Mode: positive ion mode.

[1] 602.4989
	m/z 45.0336 (I 5.5) "C2H5O+"
	m/z 67.0535 (I 12.9) "C5H7+"
	m/z 81.0690 (I 7.4) "C6H9+"
	m/z 81.0707 (I 8.0) "C6H9+"
	m/z 83.0849 (I 9.3) "C6H11+"
	m/z 85.0642 (I 6.2) "C5H9O+"
	m/z 93.0693 (I 5.7) "C7H9+"
	m/z 95.0492 (I 5.0) "C6H7O+"
	m/z 95.0852 (I 28.9) "C7H11+"
	m/z 97.1016 (I 5.7) "C7H13+"
	m/z 107.0850 (I 9.1) "C8H11+"
	m/z 109.1012 (I 13.2) "C8H13+"
	m/z 111.0804 (I 5.4) "C7H11O+"
	m/z 111.1167 (I 6.1) "C8H15+"
	m/z 121.1011 (I 10.4) "C9H13+"
	m/z 123.1161 (I 20.4) "C9H15+"
	m/z 133.1025 (I 8.0)
	m/z 135.1161 (I 7.5) "C10H15+"
	m/z 137.0969 (I 4.8) "C9H13O+"
	m/z 137.1320 (I 9.6) "C10H17+"
	m/z 147.1163 (I 16.2) "C11H15+"
	m/z 151.1486 (I 7.5) "C11H19+"
	m/z 183.1397 (I 6.3)
	m/z 197.1547 (I 5.5)
	m/z 217.1968 (I 12.5)
	m/z 235.2034 (I 10.2)
	m/z 253.2184 (I 10.5)
	m/z 261.2224 (I 27.1) "C18H29O+"
	m/z 271.2280 (I 6.5)
	m/z 279.2310 (I 69.5) "C18H31O2+"
	m/z 297.2423 (I 87.0) "C18H33O3+"
	m/z 315.2530 (I 38.3) "C18H35O4+"
	m/z 549.4509 (I 8.2) "C34H61O5+ loss of 2 H2O + NH3"
	m/z 567.4620 (I 100.0) "C34H63O6+ loss of H2O + NH3"
	m/z 585.4701 (I 26.0)
	m/z 602.5010 (I 6.7) "C34H68NO7+ (precursor)"
What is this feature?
C34H68NO7+; most likely C34H64O7 as [M+NH4]+. No structure assigned.

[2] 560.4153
	m/z 43.0184 (I 6.5) "C2H3O+"
	m/z 43.0542 (I 9.1) "C3H7+"
	m/z 45.0333 (I 43.2) "C2H5O+"
	m/z 57.0697 (I 12.3) "C4H9+"
	m/z 58.0725 (I 4.2)
	m/z 71.0858 (I 26.8) "C5H11+"
	m/z 72.0441 (I 3.5)
	m/z 85.1002 (I 11.0) "C6H13+"
	m/z 85.1024 (I 3.9)
	m/z 87.0442 (I 12.0) "C4H7O2+"
	m/z 89.0595 (I 61.5)
	m/z 116.0696 (I 11.5)
	m/z 121.0647 (I 10.4) "C8H9O+"
	m/z 131.0708 (I 5.7) "C6H11O3+"
	m/z 132.0482 (I 2.8)
	m/z 133.0852 (I 41.9)
	m/z 147.0838 (I 3.7)
	m/z 149.0951 (I 4.8)
	m/z 161.1323 (I 4.4) "C12H17+"
	m/z 165.0910 (I 18.1) "C10H13O2+"
	m/z 167.1087 (I 4.4)
	m/z 177.1134 (I 13.8)
	m/z 187.1490 (I 2.9) "C14H19+"
	m/z 197.0820 (I 3.7)
	m/z 209.1179 (I 10.0) "C12H17O3+"
	m/z 211.1328 (I 5.0) "C12H19O3+"
	m/z 221.1369 (I 3.2)
	m/z 261.2226 (I 16.0)
	m/z 287.2375 (I 3.5) "C20H31O+"
	m/z 305.2497 (I 15.1)
	m/z 315.1823 (I 4.4)
	m/z 349.2718 (I 14.4)
	m/z 403.2343 (I 20.8)
	m/z 543.3010 (I 3.0)
	m/z 543.3896 (I 40.3) "C30H55O8+ loss of NH3"
	m/z 560.4172 (I 100.0) "C30H58NO8+ (precursor)"
Best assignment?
C30H58NO8+; most likely C30H54O8 as [M+NH4]+. No structure assigned.

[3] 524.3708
	m/z 55.0170 (I 1.3)
	m/z 56.0485 (I 1.5)
	m/z 60.0813 (I 2.0)
	m/z 69.0719 (I 1.4)
	m/z 71.0494 (I 1.2)
	m/z 71.0852 (I 4.9) "C5H11+"
	m/z 73.0662 (I 1.2)
	m/z 78.9856 (I 1.2)
	m/z 81.0695 (I 1.4)
	m/z 84.0802 (I 2.7) "C5H10N+"
	m/z 85.1006 (I 4.3) "C6H13+"
	m/z 86.0974 (I 8.8) "C5H12N+"
	m/z 87.0423 (I 1.2)
	m/z 95.0476 (I 2.7)
	m/z 97.0643 (I 1.5)
	m/z 103.0226 (I 1.2)
	m/z 104.1072 (I 52.6) "C5H14NO+"
	m/z 107.0854 (I 1.5)
	m/z 125.0004 (I 5.8) "C2H6O4P+"
	m/z 129.1268 (I 1.9)
	m/z 142.0256 (I 1.3)
	m/z 142.0273 (I 1.5)
	m/z 149.0950 (I 2.4)
	m/z 166.0605 (I 1.5)
	m/z 166.0627 (I 2.0)
	m/z 175.0407 (I 1.5)
	m/z 184.0733 (I 62.3) "C5H15NO4P+"
	m/z 199.0365 (I 1.5)
	m/z 222.1848 (I 1.6)
	m/z 233.1521 (I 1.3)
	m/z 237.0764 (I 1.2)
	m/z 383.3711 (I 1.6)
	m/z 471.3096 (I 2.3)
	m/z 471.3465 (I 1.2)
	m/z 506.3617 (I 6.7) "C26H53NO6P+ loss of H2O"
	m/z 524.3718 (I 100.0) "C26H55NO7P+ (precursor)"
What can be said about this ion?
LPC 18:0, C26H54NO7P, [M+H]+; lysophosphatidylcholine by its class-specific fragments.

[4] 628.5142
	m/z 45.0337 (I 7.3) "C2H5O+"
	m/z 67.0540 (I 4.9) "C5H7+"
	m/z 69.0697 (I 8.5) "C5H9+"
	m/z 81.0701 (I 22.6) "C6H9+"
	m/z 83.0861 (I 8.2) "C6H11+"
	m/z 93.0701 (I 3.7)
	m/z 95.0854 (I 19.7) "C7H11+"
	m/z 97.1001 (I 5.3)
	m/z 107.0850 (I 6.7) "C8H11+"
	m/z 109.1010 (I 13.0) "C8H13+"
	m/z 121.1018 (I 3.1)
	m/z 123.1174 (I 16.5) "C9H15+"
	m/z 131.0840 (I 2.8)
	m/z 135.1161 (I 10.3) "C10H15+"
	m/z 137.0958 (I 3.3)
	m/z 145.1055 (I 5.0)
	m/z 146.0896 (I 5.0)
	m/z 151.1499 (I 3.9)
	m/z 161.1330 (I 9.1) "C12H17+"
	m/z 163.1468 (I 3.4)
	m/z 165.1275 (I 4.3) "C11H17O+"
	m/z 167.0323 (I 3.5)
	m/z 179.1455 (I 3.3)
	m/z 184.0588 (I 4.0)
	m/z 207.1721 (I 3.4)
	m/z 219.2101 (I 4.6) "C16H27+"
	m/z 223.1691 (I 7.7) "C14H23O2+"
	m/z 243.2082 (I 5.9)
	m/z 243.2124 (I 3.1)
	m/z 261.2222 (I 14.8) "C18H29O+"
	m/z 279.2319 (I 100.0) "C18H31O2+"
	m/z 297.2425 (I 72.8) "C18H33O3+"
	m/z 315.2535 (I 44.7) "C18H35O4+"
	m/z 593.4794 (I 37.9) "C36H65O6+ loss of H2O + NH3"
	m/z 610.4173 (I 2.9)
	m/z 611.4878 (I 15.7) "C36H67O7+ loss of NH3"
What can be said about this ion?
The ion is C36H70NO7+.

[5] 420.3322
	m/z 45.0332 (I 12.8) "C2H5O+"
	m/z 55.0545 (I 23.1) "C4H7+"
	m/z 57.0699 (I 28.7) "C4H9+"
	m/z 59.0487 (I 5.8) "C3H7O+"
	m/z 71.0505 (I 2.6)
	m/z 71.0848 (I 7.9) "C5H11+"
	m/z 73.0271 (I 5.2)
	m/z 81.0702 (I 2.6)
	m/z 83.0493 (I 26.2) "C5H7O+"
	m/z 89.0594 (I 15.1)
	m/z 99.1178 (I 4.4) "C7H15+"
	m/z 101.0598 (I 54.8) "C5H9O2+"
	m/z 101.0958 (I 9.9) "C6H13O+"
	m/z 107.0705 (I 14.4) "C4H11O3+"
	m/z 110.0600 (I 4.0)
	m/z 111.0444 (I 44.3) "C6H7O2+"
	m/z 111.0820 (I 2.9)
	m/z 119.0857 (I 2.5)
	m/z 129.0547 (I 100.0) "C6H9O3+"
	m/z 145.1226 (I 21.5) "C8H17O2+"
	m/z 155.0697 (I 9.8) "C8H11O3+"
	m/z 163.1337 (I 27.3) "C8H19O3+"
	m/z 167.0702 (I 2.3)
	m/z 171.1347 (I 3.3)
	m/z 171.1390 (I 11.8) "C10H19O2+"
	m/z 173.0790 (I 14.8)
	m/z 173.0856 (I 4.5)
	m/z 217.1070 (I 3.8)
	m/z 241.1791 (I 14.1)
	m/z 255.1564 (I 2.4)
	m/z 255.1598 (I 6.8)
	m/z 273.1694 (I 14.6)
	m/z 285.2076 (I 26.1)
	m/z 291.1806 (I 10.0) "C14H27O6+"
	m/z 403.3048 (I 49.8) "C22H43O6+ loss of NH3"
	m/z 420.3346 (I 8.7) "C22H46NO6+ (precursor)"
What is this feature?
C22H46NO6+; most likely C22H42O6 as [M+NH4]+. No structure assigned.
Candidates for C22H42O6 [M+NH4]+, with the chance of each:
CCCCCCCCOC(=O)CCCCC(=O)OCCOCCOCCCC (in silico) (0.13)
CCCCOCCOCCOC(=O)CCCCC(=O)OCC(CC)CCCC (0.04)
none of these (0.83)

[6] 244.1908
	m/z 41.0384 (I 100.0) "C3H5+"
	m/z 43.0183 (I 11.5) "C2H3O+"
	m/z 43.0540 (I 59.3) "C3H7+"
	m/z 44.0123 (I 15.1) "CH2NO+"
	m/z 55.0170 (I 53.0) "C3H3O+"
	m/z 55.0538 (I 82.5) "C4H7+"
	m/z 57.0320 (I 16.9)
	m/z 57.0694 (I 28.0) "C4H9+"
	m/z 59.0363 (I 25.0)
	m/z 67.0537 (I 77.7) "C5H7+"
	m/z 69.0704 (I 28.1) "C5H9+"
	m/z 70.0643 (I 11.7) "C4H8N+"
	m/z 72.0457 (I 21.4)
	m/z 77.0383 (I 13.9) "C6H5+"
	m/z 79.0532 (I 59.4)
	m/z 81.0699 (I 98.3) "C6H9+"
	m/z 83.0486 (I 14.3) "C5H7O+"
	m/z 83.0836 (I 15.0)
	m/z 83.0850 (I 25.6) "C6H11+"
	m/z 84.0579 (I 38.0)
	m/z 85.1006 (I 10.0) "C6H13+"
	m/z 87.0444 (I 11.5) "C4H7O2+"
	m/z 93.0691 (I 58.2) "C7H9+"
	m/z 95.0855 (I 80.5) "C7H11+"
	m/z 97.0668 (I 18.0)
	m/z 98.0723 (I 11.6)
	m/z 104.0606 (I 18.6)
	m/z 107.0861 (I 45.0) "C8H11+"
	m/z 109.0648 (I 23.8) "C7H9O+"
	m/z 111.0795 (I 12.3)
	m/z 129.0719 (I 16.3)
	m/z 131.0859 (I 56.0) "C10H11+"
	m/z 135.1167 (I 15.4) "C10H15+"
	m/z 163.1464 (I 37.9)
	m/z 163.1488 (I 19.4) "C12H19+ loss of CH7NO3"
	m/z 199.1915 (I 16.1)
Which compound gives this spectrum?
C13H26NO3+; most likely C13H25NO3 as [M+H]+. No structure assigned.

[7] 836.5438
	m/z 59.0487 (I 2.3)
	m/z 69.0696 (I 2.1)
	m/z 85.0677 (I 1.4)
	m/z 93.0700 (I 2.1)
	m/z 95.0862 (I 2.1)
	m/z 99.0464 (I 1.2)
	m/z 107.0857 (I 3.4)
	m/z 117.0699 (I 1.9)
	m/z 119.0853 (I 2.7)
	m/z 135.1152 (I 2.0)
	m/z 137.0955 (I 2.1)
	m/z 137.1071 (I 1.3)
	m/z 141.0708 (I 2.0)
	m/z 179.1080 (I 1.8)
	m/z 187.1126 (I 1.6)
	m/z 189.1639 (I 1.1)
	m/z 213.1670 (I 1.4)
	m/z 215.1478 (I 1.2)
	m/z 217.1977 (I 1.6)
	m/z 225.1685 (I 1.5)
	m/z 239.1670 (I 1.1)
	m/z 261.2183 (I 1.3)
	m/z 263.2381 (I 1.4)
	m/z 293.2285 (I 1.2)
	m/z 306.1751 (I 2.4)
	m/z 311.2366 (I 2.4)
	m/z 337.2736 (I 100.0) "C21H37O3+"
	m/z 367.2604 (I 1.1)
	m/z 379.2072 (I 1.3)
	m/z 385.2732 (I 45.2) "C25H37O3+"
	m/z 576.5270 (I 1.3)
	m/z 577.5186 (I 6.8) "C37H69O4+"
	m/z 783.4925 (I 7.1)
	m/z 783.5134 (I 1.5)
	m/z 801.5048 (I 10.7) "C46H74O9P+ loss of H2O + NH3"
	m/z 819.5153 (I 6.9) "C46H76O10P+ loss of NH3"
Best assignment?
Tentative composition C46H79NO10P+.

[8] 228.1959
	m/z 41.0385 (I 9.7) "C3H5+"
	m/z 42.0340 (I 11.1) "C2H4N+"
	m/z 43.0537 (I 4.8) "C3H7+"
	m/z 55.0545 (I 35.9) "C4H7+"
	m/z 57.0695 (I 20.8) "C4H9+"
	m/z 67.0542 (I 57.7) "C5H7+"
	m/z 69.0702 (I 10.3) "C5H9+"
	m/z 71.0492 (I 13.8) "C4H7O+"
	m/z 72.0442 (I 12.4) "C3H6NO+"
	m/z 79.0537 (I 9.9) "C6H7+"
	m/z 81.0700 (I 64.3) "C6H9+"
	m/z 83.0858 (I 28.8) "C6H11+"
	m/z 93.0699 (I 13.5) "C7H9+"
	m/z 95.0858 (I 100.0) "C7H11+"
	m/z 96.0895 (I 17.8)
	m/z 105.0687 (I 6.8)
	m/z 108.0860 (I 11.9)
	m/z 108.9008 (I 2.5)
	m/z 109.1013 (I 11.5) "C8H13+"
	m/z 121.1013 (I 16.0) "C9H13+"
	m/z 133.1012 (I 9.2) "C10H13+ loss of C3H13NO2"
	m/z 143.1075 (I 8.8) "C8H15O2+ loss of C5H11N"
	m/z 147.1177 (I 14.7) "C11H15+ loss of C2H11NO2"
	m/z 165.1633 (I 4.1) "C12H21+ loss of CH5NO2"
	m/z 168.0662 (I 5.9)
	m/z 175.1454 (I 18.5)
	m/z 175.1482 (I 7.9) "C13H19+ loss of 2 H2O + NH3"
	m/z 193.1561 (I 14.4)
	m/z 211.1681 (I 11.4)
	m/z 228.1939 (I 10.4) "C13H26NO2+ (precursor)"
What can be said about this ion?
The ion is C13H26NO2+.
Candidates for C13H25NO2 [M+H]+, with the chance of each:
13-aminotridec-8-enoic acid, NCCCCC=CCCCCCCC(=O)O (0.35)
none of these (0.65)

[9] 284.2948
	m/z 41.0387 (I 3.8) "C3H5+"
	m/z 43.0177 (I 5.3) "C2H3O+"
	m/z 45.0336 (I 7.4) "C2H5O+"
	m/z 46.0646 (I 9.2) "C2H8N+"
	m/z 57.0691 (I 18.3) "C4H9+"
	m/z 87.0808 (I 1.3) "C5H11O+"
	m/z 130.0645 (I 10.1)
	m/z 189.0710 (I 2.3)
	m/z 209.0873 (I 1.7)
	m/z 267.1649 (I 1.2)
	m/z 284.2941 (I 100.0) "C18H38NO+ (precursor)"
Which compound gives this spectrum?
The ion is C18H38NO+.
Candidates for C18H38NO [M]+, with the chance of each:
trimethyl(14-oxopentadecyl)azanium, CC(=O)CCCCCCCCCCCCC[N+](C)(C)C (0.26)
none of these (0.74)

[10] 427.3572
	m/z 41.0382 (I 13.4) "C3H5+"
	m/z 55.0548 (I 17.2) "C4H7+"
	m/z 57.0702 (I 15.5) "C4H9+"
	m/z 67.0541 (I 9.1) "C5H7+"
	m/z 69.0701 (I 9.9) "C5H9+"
	m/z 71.0856 (I 6.5) "C5H11+"
	m/z 81.0701 (I 10.6) "C6H9+"
	m/z 83.0856 (I 100.0) "C6H11+"
	m/z 95.0861 (I 15.0) "C7H11+"
	m/z 97.1004 (I 14.6) "C7H13+"
	m/z 103.0572 (I 11.1)
	m/z 105.0683 (I 5.5)
	m/z 109.0996 (I 15.5)
	m/z 117.0718 (I 4.4)
	m/z 121.1032 (I 9.2)
	m/z 133.1025 (I 11.6)
	m/z 135.1164 (I 4.4) "C10H15+"
	m/z 145.0995 (I 8.1)
	m/z 145.1018 (I 10.5) "C11H13+"
	m/z 149.0972 (I 7.2)
	m/z 159.1218 (I 9.2)
	m/z 163.1109 (I 8.5) "C11H15O+"
	m/z 163.1463 (I 4.2)
	m/z 165.0906 (I 12.2) "C10H13O2+"
	m/z 175.1113 (I 6.8) "C12H15O+"
	m/z 205.1233 (I 5.5) "C13H17O2+"
	m/z 229.1943 (I 6.0) "C17H25+"
	m/z 232.2116 (I 7.8)
	m/z 251.1786 (I 12.2)
	m/z 253.1949 (I 6.0) "C19H25+"
	m/z 271.2001 (I 11.0)
	m/z 293.2237 (I 5.7)
	m/z 315.2614 (I 7.9)
	m/z 315.2702 (I 4.1)
	m/z 409.3472 (I 98.8) "C29H45O+ loss of H2O"
	m/z 427.3578 (I 76.5) "C29H47O2+ (precursor)"
Annotation?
The ion is C29H47O2+.

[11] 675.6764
	m/z 57.0692 (I 7.3) "C4H9+"
	m/z 59.0501 (I 1.3)
	m/z 69.0694 (I 1.5)
	m/z 79.0545 (I 1.5)
	m/z 83.0854 (I 4.2) "C6H11+"
	m/z 85.0652 (I 2.2)
	m/z 95.0840 (I 1.6)
	m/z 97.0644 (I 2.1)
	m/z 97.1020 (I 5.9) "C7H13+"
	m/z 98.0955 (I 1.3)
	m/z 99.0800 (I 2.3)
	m/z 107.0872 (I 1.3)
	m/z 109.1010 (I 6.1) "C8H13+"
	m/z 123.1171 (I 1.2)
	m/z 125.0949 (I 2.3)
	m/z 125.1331 (I 2.9)
	m/z 128.1078 (I 1.8)
	m/z 135.1163 (I 4.3) "C10H15+"
	m/z 139.1110 (I 3.5)
	m/z 163.1466 (I 1.9)
	m/z 187.1114 (I 1.7)
	m/z 191.1801 (I 2.2)
	m/z 199.1525 (I 1.4)
	m/z 226.2191 (I 1.3)
	m/z 240.2374 (I 1.4)
	m/z 247.2411 (I 2.2)
	m/z 268.2650 (I 1.2)
	m/z 282.2779 (I 1.6)
	m/z 303.3040 (I 2.1)
	m/z 303.3086 (I 1.2)
	m/z 321.3137 (I 4.4)
	m/z 321.3161 (I 3.0)
	m/z 338.3411 (I 100.0) "C22H44NO+"
	m/z 508.4152 (I 2.3)
	m/z 657.5581 (I 1.3)
	m/z 675.6737 (I 4.0) "C44H87N2O2+ (precursor)"
Identity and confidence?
The ion is C44H87N2O2+.
